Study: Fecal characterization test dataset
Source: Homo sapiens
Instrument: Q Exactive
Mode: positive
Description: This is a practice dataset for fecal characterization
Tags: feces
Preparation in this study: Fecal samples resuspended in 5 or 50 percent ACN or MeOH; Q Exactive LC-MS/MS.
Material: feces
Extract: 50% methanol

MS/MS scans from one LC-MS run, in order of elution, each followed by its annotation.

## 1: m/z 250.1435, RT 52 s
70.065 : 7 (C4H8N+); 72.081 : 27 (C4H10N+); 86.096 : 10 (C5H12N+); 114.091 : 5 (C6H12NO+);
120.081 : 8 (C8H10N+); 137.060 : 100 (C8H9O2+); 179.070 : 35 (C10H11O3+); 250.144 : 86 (C14H20NO3+ (precursor))
Interpretation: Ion formula C14H20NO3+; adduct and structure open.

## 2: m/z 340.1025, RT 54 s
60.045 : 15 (C2H6NO+); 70.065 : 19 (C4H8N+); 72.081 : 4 (C4H10N+); 84.044 : 5 (C4H6NO+);
84.081 : 5 (C5H10N+); 86.096 : 13 (C5H12N+); 102.055 : 3; 106.065 : 12 (C7H8N+);
107.049 : 7 (C7H7O+); 110.060 : 4 (C6H8NO+); 110.071 : 12; 120.081 : 15 (C8H10N+);
122.060 : 14 (C7H8NO+); 126.056 : 3; 132.044 : 15 (C8H6NO+); 134.060 : 37 (C8H8NO+);
135.044 : 4 (C8H7O2+); 146.165 : 3; 147.076 : 7; 150.055 : 69 (C8H8NO2+);
151.039 : 7 (C8H7O3+); 160.039 : 14 (C9H6NO2+); 166.086 : 5 (C9H12NO2+); 178.050 : 100 (C9H8NO3+);
179.034 : 12 (C9H7O4+); 181.097 : 3; 196.060 : 35 (C9H10NO4+); 207.077 : 6;
220.061 : 12 (C11H10NO4+); 226.080 : 6; 227.063 : 6; 238.071 : 22 (C11H12NO5+);
249.160 : 4; 296.150 : 4
Interpretation: Ion formula C15H18NO8+; adduct and structure open.

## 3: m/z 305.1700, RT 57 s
82.065 : 6 (C5H8N+); 84.081 : 6 (C5H10N+); 85.029 : 4; 86.097 : 8 (C5H12N+);
100.076 : 100 (C5H10NO+); 116.071 : 9 (C5H10NO2+); 128.071 : 4 (C6H10NO2+); 130.086 : 4 (C6H12NO2+);
132.102 : 11 (C6H14NO2+); 146.081 : 65 (C6H12NO3+); 158.118 : 4 (C8H16NO2+); 215.139 : 4 (C10H19N2O3+);
241.154 : 4; 259.165 : 24 (C12H23N2O4+); 287.160 : 7 (C13H23N2O5+); 305.171 : 15 (C13H25N2O6+ (precursor))
Interpretation: Likely formula C13H24N2O6 ([M+H]+, ion C13H25N2O6+).
Ranked candidates for C13H24N2O6 [M+H]+: CCC(C)C(NC(=O)C(NC(C)C(=O)O)C(C)O)C(=O)O (in silico), p=5% | CCC(C)C(NC(=O)C(C)NC(C(=O)O)C(C)O)C(=O)O (in silico), p=5% | other, p=90%

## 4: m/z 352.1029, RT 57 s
56.050 : 3; 70.066 : 7 (C4H8N+); 72.081 : 14 (C4H10N+); 84.081 : 14 (C5H10N+);
86.096 : 13 (C5H12N+); 110.071 : 6; 120.081 : 35 (C8H10N+); 124.040 : 6 (C6H6NO2+);
130.097 : 6; 136.076 : 6 (C8H10NO+); 162.055 : 100 (C9H8NO2+); 190.050 : 18 (C10H8NO3+);
208.061 : 4 (C10H10NO4+); 219.150 : 7; 335.313 : 4
Interpretation: Ion formula C16H18NO8+; adduct and structure open.

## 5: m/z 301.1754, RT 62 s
70.065 : 100 (C4H8N+); 72.081 : 26 (C4H10N+); 84.044 : 5 (C4H6NO+); 84.081 : 23 (C5H10N+);
85.028 : 9 (C4H5O2+); 86.096 : 52 (C5H12N+); 110.071 : 7; 112.087 : 4;
116.109 : 4; 128.070 : 20 (C6H10NO2+); 129.102 : 7 (C6H13N2O+); 130.050 : 9 (C5H8NO3+);
130.086 : 9 (C6H12NO2+); 141.102 : 28 (C7H13N2O+); 142.086 : 23 (C7H12NO2+); 147.156 : 4;
148.018 : 5; 169.097 : 26 (C8H13N2O2+); 187.109 : 5; 199.181 : 5;
229.156 : 36 (C11H21N2O3+); 230.157 : 10; 235.144 : 9 (C13H19N2O2+); 237.161 : 9;
247.147 : 5; 248.739 : 4; 253.155 : 20 (C13H21N2O3+); 254.184 : 7;
259.278 : 6; 265.155 : 21 (C14H21N2O3+); 283.165 : 69 (C14H23N2O4+); 301.174 : 23 (C14H25N2O5+ (precursor))
Interpretation: Likely formula C14H24N2O5 ([M+H]+, ion C14H25N2O5+).

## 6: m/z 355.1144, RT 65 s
57.034 : 4 (C3H5O+); 69.034 : 21 (C4H5O+); 70.065 : 8 (C4H8N+); 71.049 : 17 (C4H7O+);
81.034 : 26 (C5H5O+); 84.081 : 8 (C5H10N+); 86.096 : 8 (C5H12N+); 99.044 : 18 (C5H7O2+);
110.071 : 3; 111.894 : 4; 116.071 : 3; 120.081 : 4;
136.076 : 4; 150.055 : 4; 162.055 : 3; 177.066 : 4 (C9H9N2O2+);
204.794 : 3; 205.060 : 5 (C10H9N2O3+); 221.035 : 4; 221.056 : 100 (C10H9N2O4+);
337.102 : 39 (C15H17N2O7+)
Interpretation: Likely formula C15H18N2O8 ([M+H]+, ion C15H19N2O8+).

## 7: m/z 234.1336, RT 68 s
55.055 : 4; 70.065 : 3; 71.086 : 4; 72.045 : 8 (C3H6NO+);
72.081 : 8 (C4H10N+); 74.060 : 26 (C3H8NO+); 81.070 : 9 (C6H9+); 86.096 : 10 (C5H12N+);
90.055 : 100 (C3H8NO2+); 98.024 : 11 (C4H4NO2+); 99.080 : 4; 104.070 : 3;
109.065 : 18 (C7H9O+); 116.034 : 15 (C4H6NO3+); 120.081 : 28 (C8H10N+); 130.065 : 12 (C9H8N+);
132.102 : 3; 138.091 : 16 (C8H12NO+); 175.086 : 8; 187.144 : 3;
188.071 : 4; 198.113 : 29 (C10H16NO3+); 216.123 : 24 (C10H18NO4+); 234.134 : 22 (C10H20NO5+ (precursor))
Interpretation: Likely formula C10H19NO5 ([M+H]+, ion C10H20NO5+).
Ranked candidates for C10H19NO5 [M+H]+: CC(O)C(C)(C)C(O)C(=O)NCCC(=O)O, p=20% | CCC(C)(CO)C(O)C(=O)NCCC(=O)O (in silico), p=10% | CC(C)(CCO)C(O)C(=O)NCCC(=O)O, p=3% | other, p=67%

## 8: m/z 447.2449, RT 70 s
70.065 : 18 (C4H8N+); 72.081 : 62 (C4H10N+); 84.045 : 8 (C4H6NO+); 86.096 : 100 (C5H12N+);
102.055 : 16 (C4H8NO2+); 106.050 : 7 (C3H8NO3+); 116.071 : 8 (C5H10NO2+); 122.071 : 3;
183.149 : 4 (C10H19N2O+); 197.129 : 3; 201.123 : 45 (C9H17N2O3+); 211.144 : 11 (C11H19N2O2+);
213.124 : 20 (C10H17N2O3+); 215.139 : 4 (C10H19N2O3+); 219.134 : 36 (C9H19N2O4+); 229.118 : 56 (C10H17N2O4+);
326.207 : 12 (C16H28N3O4+)
Interpretation: Likely formula C19H34N4O8 ([M+H]+, ion C19H35N4O8+). Likely class: Polypeptides.
Ranked candidates for C19H34N4O8 [M+H]+: CCC(C)C(NC(=O)C(CCC(=O)O)NC(=O)C(N)C(C)C)C(=O)NC(CO)C(=O)O (in silico), p=16% | other, p=84%

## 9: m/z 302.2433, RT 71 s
70.065 : 5 (C4H8N+); 72.081 : 59 (C4H10N+); 86.097 : 15 (C5H12N+); 98.096 : 26 (C6H12N+);
115.123 : 4 (C6H15N2+); 116.107 : 100 (C6H14NO+); 133.134 : 64 (C6H17N2O+); 142.123 : 30 (C8H16NO+);
170.118 : 6 (C9H16NO2+); 199.181 : 3; 239.023 : 8; 243.170 : 5 (C12H23N2O3+);
257.034 : 5; 284.233 : 4 (C15H30N3O2+); 302.244 : 45 (C15H32N3O3+ (precursor))
Interpretation: Likely formula C15H31N3O3 ([M+H]+, ion C15H32N3O3+).

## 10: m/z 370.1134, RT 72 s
70.065 : 11 (C4H8N+); 84.081 : 3; 85.028 : 12 (C4H5O2+); 86.097 : 3;
97.029 : 3; 110.071 : 4; 116.070 : 4 (C5H10NO2+); 127.039 : 3;
162.055 : 100 (C9H8NO2+); 164.071 : 10 (C9H10NO2+); 190.050 : 28 (C10H8NO3+); 204.065 : 3;
208.060 : 35 (C10H10NO4+)
Interpretation: Likely formula C16H19NO9 ([M+H]+, ion C16H20NO9+).
Ranked candidates for C16H19NO9 [M+H]+: 7-hydroxy-2-oxindole-3-acetic acid beta-glucoside, O=C(O)CC1C(=O)Nc2c(OC3OC(CO)C(O)C(O)C3O)cccc21, p=22% | other, p=78%

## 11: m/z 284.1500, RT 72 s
70.065 : 3; 84.081 : 3; 86.096 : 3; 181.050 : 18 (C9H9O4+);
225.076 : 100 (C11H13O5+); 226.079 : 8; 239.022 : 8; 284.151 : 7 (C14H22NO5+ (precursor))
Interpretation: Likely formula C14H22NO5 ([M]+, ion C14H22NO5+).
Ranked candidates for C14H22NO5 [M]+: COc1cc(C(=O)OCC[N+](C)(C)C)cc(OC)c1O (in silico), p=21% | other, p=79%

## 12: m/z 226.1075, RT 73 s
69.070 : 4; 70.065 : 16 (C4H8N+); 84.044 : 3; 84.081 : 7 (C5H10N+);
86.097 : 44 (C5H12N+); 105.070 : 4 (C8H9+); 107.049 : 3; 110.060 : 4;
113.964 : 3; 126.056 : 6 (C6H8NO2+); 134.096 : 22 (C9H12N+); 137.060 : 3;
147.091 : 7; 161.108 : 19; 165.054 : 3; 169.084 : 3;
179.118 : 3; 180.102 : 97 (C10H14NO2+); 197.128 : 6; 207.114 : 4;
208.096 : 7 (C11H14NO3+); 210.076 : 4 (C10H12NO4+); 226.107 : 100 (C11H16NO4+ (precursor))
Interpretation: Likely formula C11H15NO4 ([M+H]+, ion C11H16NO4+). Likely class: Carboxylic acids and derivatives.

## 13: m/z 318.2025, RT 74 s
60.033 : 4; 70.065 : 33 (C4H8N+); 71.050 : 5 (C4H7O+); 72.081 : 100 (C4H10N+);
74.060 : 33 (C3H8NO+); 84.081 : 48 (C5H10N+); 86.096 : 23 (C5H12N+); 116.070 : 7 (C5H10NO2+);
118.086 : 10 (C5H12NO2+); 128.107 : 39 (C7H14NO+); 130.086 : 27 (C6H12NO2+); 143.081 : 12 (C6H11N2O2+);
146.060 : 7 (C9H8NO+); 157.134 : 5 (C8H17N2O+); 173.128 : 54 (C8H17N2O2+); 175.087 : 7;
201.123 : 55 (C9H17N2O3+); 219.043 : 6; 219.135 : 44 (C9H19N2O4+); 229.162 : 7;
236.984 : 28; 239.021 : 7; 253.991 : 6; 254.995 : 26;
260.000 : 13; 272.001 : 6; 278.011 : 12; 300.132 : 8;
300.189 : 7
Interpretation: Likely formula C14H27N3O5 ([M+H]+, ion C14H28N3O5+).
Ranked candidates for C14H27N3O5 [M+H]+: Val-Thr-Val, CC(C)C(N)C(=O)NC(C(=O)NC(C(=O)O)C(C)C)C(C)O, p=49% | other, p=51%

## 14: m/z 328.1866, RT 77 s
57.946 : 2; 70.065 : 5 (C4H8N+); 72.081 : 13 (C4H10N+); 84.081 : 4 (C5H10N+);
86.096 : 5 (C5H12N+); 90.105 : 2; 95.060 : 6 (C5H7N2+); 99.092 : 6;
110.071 : 40 (C5H8N3+); 144.080 : 2 (C10H10N+); 156.077 : 5 (C6H10N3O2+); 226.051 : 3;
263.305 : 3; 282.181 : 65 (C14H24N3O3+); 310.220 : 4; 328.187 : 100 (C15H26N3O5+ (precursor))
Interpretation: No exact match. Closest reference: a known compound, CCCCCCCCC(=O)NC(Cc1c[nH]cn1)C(=O)O ([M+H]+ 296.1969), shifted by +31.9898 (+O2). Likely C15H25N3O5, observed as [M+H]+. Treat the relationship as a lead only.

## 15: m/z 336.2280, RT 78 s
60.056 : 9; 70.065 : 3; 100.075 : 3; 107.049 : 13 (C7H7O+);
114.091 : 6 (C6H12NO+); 127.086 : 5 (C6H11N2O+); 146.060 : 3; 149.060 : 7 (C9H9O2+);
206.118 : 100 (C12H16NO2+); 207.121 : 5; 336.228 : 60 (C18H30N3O3+ (precursor))
Interpretation: Likely formula C18H29N3O3 ([M+H]+, ion C18H30N3O3+).
Ranked candidates for C18H29N3O3 [M+H]+: CC(=O)NCCCCNCCCNC(=O)CCc1ccc(O)cc1 (in silico), p=22% | other, p=78%

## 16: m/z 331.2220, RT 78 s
70.065 : 17 (C4H8N+); 72.081 : 6 (C4H10N+); 84.081 : 100 (C5H10N+); 85.084 : 4;
86.096 : 26 (C5H12N+); 129.102 : 4 (C6H13N2O+); 130.086 : 83 (C6H12NO2+); 199.180 : 4;
229.154 : 5; 268.190 : 21 (C15H26NO3+); 313.212 : 4 (C16H29N2O4+); 331.223 : 53 (C16H31N2O5+ (precursor))
Interpretation: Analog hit: Lys-C8:0 | CCCCCCCC(=O)NC(CCCCN)C(=O)O | [M+H]+ | delta +58.0055 | +C2H2O2. Ion C16H31N2O5+, neutral C16H30N2O5. The scaffold is a hypothesis.

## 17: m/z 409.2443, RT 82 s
68.973 : 6; 70.065 : 100 (C4H8N+); 72.081 : 29 (C4H10N+); 84.045 : 6 (C4H6NO+);
98.060 : 30 (C5H8NO+); 102.055 : 9 (C4H8NO2+); 104.096 : 7; 118.087 : 7 (C5H12NO2+);
126.055 : 38 (C6H8NO2+); 204.102 : 8 (C12H14NO2+); 215.140 : 50 (C10H19N2O3+); 312.192 : 51 (C15H26N3O4+);
409.244 : 10 (C20H33N4O5+ (precursor))
Interpretation: Likely formula C20H32N4O5 ([M+H]+, ion C20H33N4O5+).
Ranked candidates for C20H32N4O5 [M+H]+: CC(C)C(NC(=O)C1CCCN1C(=O)C1CCCN1C(=O)C1CCCN1)C(=O)O (in silico), p=22% | other, p=78%

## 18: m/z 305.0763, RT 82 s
70.065 : 7 (C4H8N+); 84.081 : 6; 86.097 : 8; 100.076 : 11;
116.049 : 7 (C8H6N+); 128.070 : 5; 144.044 : 31 (C9H6NO+); 144.080 : 51 (C10H10N+);
146.080 : 5; 162.055 : 5 (C9H8NO2+); 172.040 : 100 (C10H6NO2+); 185.107 : 5;
187.087 : 7 (C11H11N2O+); 189.067 : 5 (C10H9N2O2+); 190.050 : 54 (C10H8NO3+); 199.050 : 13 (C11H7N2O2+);
201.066 : 4 (C11H9N2O2+); 215.082 : 17 (C12H11N2O2+); 216.085 : 3; 216.762 : 3;
241.062 : 4 (C13H9N2O3+); 280.168 : 3; 287.066 : 7 (C14H11N2O5+); 287.098 : 3;
305.077 : 78 (C14H13N2O6+ (precursor))
Interpretation: Likely formula C14H12N2O6 ([M+H]+, ion C14H13N2O6+). Likely class: Carboxylic acids and derivatives.
Ranked candidates for C14H12N2O6 [M+H]+: 2-(2-oxo-1,2-dihydroquinoline-4-carboxamido)succinic acid, O=C(O)CC(NC(=O)c1cc(O)nc2ccccc12)C(=O)O, p=30% | other, p=70%
